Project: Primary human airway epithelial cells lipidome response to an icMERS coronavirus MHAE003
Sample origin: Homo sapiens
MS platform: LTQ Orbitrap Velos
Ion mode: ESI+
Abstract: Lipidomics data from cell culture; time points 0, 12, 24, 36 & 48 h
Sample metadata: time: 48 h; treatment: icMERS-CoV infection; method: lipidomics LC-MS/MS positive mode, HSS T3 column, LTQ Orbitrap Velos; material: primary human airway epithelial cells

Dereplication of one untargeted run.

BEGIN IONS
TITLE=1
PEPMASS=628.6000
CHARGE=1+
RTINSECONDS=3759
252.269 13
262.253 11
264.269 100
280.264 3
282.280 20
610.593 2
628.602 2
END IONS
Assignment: Ion formula C42H78NO2+; adduct and structure open.
Peaks:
  628.602 = precursor
  282.280 = C18H36NO+
  264.269 = C18H34N+
  262.253 = C18H32N+
  252.269 = C17H34N+

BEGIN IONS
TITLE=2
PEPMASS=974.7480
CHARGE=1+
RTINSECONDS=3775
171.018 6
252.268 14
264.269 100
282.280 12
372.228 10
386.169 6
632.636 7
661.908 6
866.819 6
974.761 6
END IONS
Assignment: Likely formula C54H103NO13 ([M+H]+, ion C54H104NO13+). Class: Sphingolipids.
Peaks:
  974.761 = precursor
  632.636 = C42H82NO2+
  282.280 = C18H36NO+
  264.269 = C18H34N+
  252.268 = C17H34N+

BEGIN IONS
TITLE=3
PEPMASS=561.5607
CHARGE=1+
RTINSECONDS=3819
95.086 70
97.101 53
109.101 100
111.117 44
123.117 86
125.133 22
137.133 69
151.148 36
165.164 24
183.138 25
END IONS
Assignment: Tentative composition C38H73O2+.
Peaks:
  183.138 = C11H19O2+
  165.164 = C12H21+
  151.148 = C11H19+
  137.133 = C10H17+
  125.133 = C9H17+
  123.117 = C9H15+
  111.117 = C8H15+
  109.101 = C8H13+
  97.101 = C7H13+
  95.086 = C7H11+

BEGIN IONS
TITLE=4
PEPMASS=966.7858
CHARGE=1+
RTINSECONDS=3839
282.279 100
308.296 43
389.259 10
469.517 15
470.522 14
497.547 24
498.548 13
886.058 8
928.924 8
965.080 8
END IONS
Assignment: Unknown.

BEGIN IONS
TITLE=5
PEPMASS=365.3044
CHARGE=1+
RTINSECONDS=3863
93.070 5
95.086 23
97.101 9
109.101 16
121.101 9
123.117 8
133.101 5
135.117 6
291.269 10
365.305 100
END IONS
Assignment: Ion formula C23H41O3+; adduct and structure open.
Peaks:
  365.305 = precursor
  291.269 = C20H35O+
  135.117 = C10H15+
  133.101 = C10H13+
  123.117 = C9H15+
  121.101 = C9H13+
  109.101 = C8H13+
  97.101 = C7H13+
  95.086 = C7H11+
  93.070 = C7H9+

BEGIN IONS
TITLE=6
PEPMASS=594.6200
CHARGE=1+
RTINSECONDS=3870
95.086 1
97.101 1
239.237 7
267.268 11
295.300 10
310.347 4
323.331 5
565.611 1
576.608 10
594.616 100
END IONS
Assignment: Level 4: C39H79NO2 | [M+H]+.
Peaks:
  594.616 = precursor
  576.608 = C39H78NO+
  323.331 = C22H43O+
  310.347 = C21H44N+
  295.300 = C20H39O+
  267.268 = C18H35O+
  239.237 = C16H31O+
  97.101 = C7H13+
  95.086 = C7H11+

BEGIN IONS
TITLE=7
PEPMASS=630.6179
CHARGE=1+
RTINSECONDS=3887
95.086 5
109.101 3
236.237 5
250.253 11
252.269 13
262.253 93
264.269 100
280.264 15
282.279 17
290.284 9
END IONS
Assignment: Cer 42:2;O2, C42H81NO3, [M+H-H2O]+; ceramide by its class-specific fragments.
Peaks:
  290.284 = C20H36N+
  282.279 = C18H36NO+
  280.264 = C18H34NO+
  264.269 = C18H34N+
  262.253 = C18H32N+
  252.269 = C17H34N+
  250.253 = C17H32N+
  236.237 = C16H30N+
  95.086 = C7H11+

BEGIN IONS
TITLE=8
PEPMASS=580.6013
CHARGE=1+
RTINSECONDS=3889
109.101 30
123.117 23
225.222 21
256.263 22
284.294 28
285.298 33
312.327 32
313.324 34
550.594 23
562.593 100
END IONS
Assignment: Likely formula C38H77NO2 ([M+H]+, ion C38H78NO2+).
Peaks:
  562.593 = C38H76NO+
  550.594 = C37H76NO+
  312.327 = C20H42NO+
  284.294 = C18H38NO+
  256.263 = C16H34NO+
  225.222 = C15H29O+
  123.117 = C9H15+
  109.101 = C8H13+

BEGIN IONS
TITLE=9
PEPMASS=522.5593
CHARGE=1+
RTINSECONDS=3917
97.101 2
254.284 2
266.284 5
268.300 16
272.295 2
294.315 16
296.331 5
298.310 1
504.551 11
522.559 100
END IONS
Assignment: Likely formula C35H71NO ([M+H]+, ion C35H72NO+).
Peaks:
  522.559 = precursor
  504.551 = C35H70N+
  298.310 = C19H40NO+
  296.331 = C20H42N+
  294.315 = C20H40N+
  272.295 = C17H38NO+
  268.300 = C18H38N+
  266.284 = C18H36N+
  254.284 = C17H36N+
  97.101 = C7H13+

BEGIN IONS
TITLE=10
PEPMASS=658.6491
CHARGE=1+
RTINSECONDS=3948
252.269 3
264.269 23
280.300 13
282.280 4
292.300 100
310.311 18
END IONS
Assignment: Ion formula C44H84NO2+; adduct and structure open. Class: Sphingolipids.
Peaks:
  310.311 = C20H40NO+
  292.300 = C20H38N+
  280.300 = C19H38N+
  264.269 = C18H34N+

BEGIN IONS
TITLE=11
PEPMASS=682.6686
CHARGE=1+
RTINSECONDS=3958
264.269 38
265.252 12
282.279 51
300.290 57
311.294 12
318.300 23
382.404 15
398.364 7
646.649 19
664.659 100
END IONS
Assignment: Likely formula C43H87NO4 ([M+H]+, ion C43H88NO4+). Class: Sphingolipids.
Peaks:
  664.659 = C43H86NO3+
  646.649 = C43H84NO2+
  398.364 = C24H48NO3+
  382.404 = C25H52NO+
  318.300 = C18H40NO3+
  311.294 = C20H39O2+
  300.290 = C18H38NO2+
  282.279 = C18H36NO+
  265.252 = C18H33O+
  264.269 = C18H34N+

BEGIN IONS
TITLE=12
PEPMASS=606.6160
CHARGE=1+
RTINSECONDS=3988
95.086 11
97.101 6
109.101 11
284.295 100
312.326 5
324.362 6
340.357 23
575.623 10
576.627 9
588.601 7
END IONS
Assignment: Likely formula C40H79NO2 ([M+H]+, ion C40H80NO2+).
Ranked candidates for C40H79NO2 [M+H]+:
  N-octadecanoyldocosanamide, CCCCCCCCCCCCCCCCCCCCCC(=O)NC(=O)CCCCCCCCCCCCCCCCC, p=14%
  N-[(E,2S,3R)-3-hydroxyoctadec-4-en-2-yl]docosanamide, CCCCCCCCCCCCCC=CC(O)C(C)NC(=O)CCCCCCCCCCCCCCCCCCCCC, p=6%
  CCCCCCCCCCCCCC=CCC(CO)NC(=O)CCCCCCCCCCCCCCCCCCCCC (in silico), p=3%
  none of these, p=77%
Peaks:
  340.357 = C22H46NO+
  324.362 = C22H46N+
  312.326 = C20H42NO+
  284.295 = C18H38NO+
  109.101 = C8H13+
  97.101 = C7H13+
  95.086 = C7H11+

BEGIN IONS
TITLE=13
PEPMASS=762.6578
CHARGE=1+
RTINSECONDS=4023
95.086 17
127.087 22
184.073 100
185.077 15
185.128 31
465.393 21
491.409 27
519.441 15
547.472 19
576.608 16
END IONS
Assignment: Lipid: TG 44:3 (C47H84O6, [M+NH4]+).
Peaks:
  576.608 = C39H78NO+
  547.472 = C35H63O4+
  519.441 = C33H59O4+
  491.409 = C31H55O4+
  465.393 = C29H53O4+
  95.086 = C7H11+

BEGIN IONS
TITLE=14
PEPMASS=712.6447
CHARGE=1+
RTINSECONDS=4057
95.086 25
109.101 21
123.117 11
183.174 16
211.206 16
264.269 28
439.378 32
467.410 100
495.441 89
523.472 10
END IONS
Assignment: Ion formula C43H86NO6+; adduct and structure open. Class: Glycerolipids.
Peaks:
  523.472 = C33H63O4+
  495.441 = C31H59O4+
  467.410 = C29H55O4+
  439.378 = C27H51O4+
  264.269 = C18H34N+
  211.206 = C14H27O+
  183.174 = C12H23O+
  123.117 = C9H15+
  109.101 = C8H13+
  95.086 = C7H11+

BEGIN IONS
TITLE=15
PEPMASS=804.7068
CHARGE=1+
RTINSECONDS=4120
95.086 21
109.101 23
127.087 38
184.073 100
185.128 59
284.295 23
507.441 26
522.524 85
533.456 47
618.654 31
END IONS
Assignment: The ion is best explained as C50H94NO6+.
Peaks:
  618.654 = C42H84NO+
  533.456 = C34H61O4+
  522.524 = C34H68NO2+
  507.441 = C32H59O4+
  284.295 = C18H38NO+
  184.073 = C9H12O4+•
  109.101 = C8H13+
  95.086 = C7H11+

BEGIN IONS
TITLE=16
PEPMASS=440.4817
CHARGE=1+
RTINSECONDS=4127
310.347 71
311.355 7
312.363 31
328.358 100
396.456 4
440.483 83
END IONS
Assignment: Ion formula C29H62NO+; adduct and structure open.
Peaks:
  440.483 = precursor
  328.358 = C21H46NO+
  312.363 = C21H46N+
  310.347 = C21H44N+

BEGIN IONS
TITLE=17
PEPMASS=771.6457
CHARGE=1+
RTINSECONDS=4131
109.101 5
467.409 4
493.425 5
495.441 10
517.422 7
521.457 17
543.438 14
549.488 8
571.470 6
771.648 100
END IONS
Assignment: Tentative composition C47H88NaO6+.
Peaks:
  771.648 = precursor
  571.470 = C35H64NaO4+
  543.438 = C33H60NaO4+
  109.101 = C8H13+

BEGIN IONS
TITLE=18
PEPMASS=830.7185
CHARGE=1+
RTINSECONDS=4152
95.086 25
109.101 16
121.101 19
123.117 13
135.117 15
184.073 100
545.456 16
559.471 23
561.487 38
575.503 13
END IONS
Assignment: triacylglycerol; TG 49:4; C52H92O6; [M+NH4]+.
Peaks:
  575.503 = C37H67O4+
  561.487 = C36H65O4+
  559.471 = C36H63O4+
  545.456 = C35H61O4+
  135.117 = C10H15+
  123.117 = C9H15+
  121.101 = C9H13+
  109.101 = C8H13+
  95.086 = C7H11+

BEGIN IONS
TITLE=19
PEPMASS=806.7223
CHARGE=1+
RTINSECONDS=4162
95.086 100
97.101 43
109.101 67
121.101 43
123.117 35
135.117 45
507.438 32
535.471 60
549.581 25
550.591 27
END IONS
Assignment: Ion formula C50H96NO6+; adduct and structure open.
Peaks:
  550.591 = C37H76NO+
  535.471 = C34H63O4+
  507.438 = C32H59O4+
  135.117 = C10H15+
  123.117 = C9H15+
  121.101 = C9H13+
  109.101 = C8H13+
  97.101 = C7H13+
  95.086 = C7H11+

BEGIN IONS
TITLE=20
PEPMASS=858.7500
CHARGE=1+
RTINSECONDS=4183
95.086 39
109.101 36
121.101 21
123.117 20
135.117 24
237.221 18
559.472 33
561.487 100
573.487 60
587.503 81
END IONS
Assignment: triacylglycerol; TG 51:4; C54H96O6; [M+NH4]+.
Peaks:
  587.503 = C38H67O4+
  573.487 = C37H65O4+
  561.487 = C36H65O4+
  559.472 = C36H63O4+
  237.221 = C16H29O+
  135.117 = C10H15+
  123.117 = C9H15+
  121.101 = C9H13+
  109.101 = C8H13+
  95.086 = C7H11+
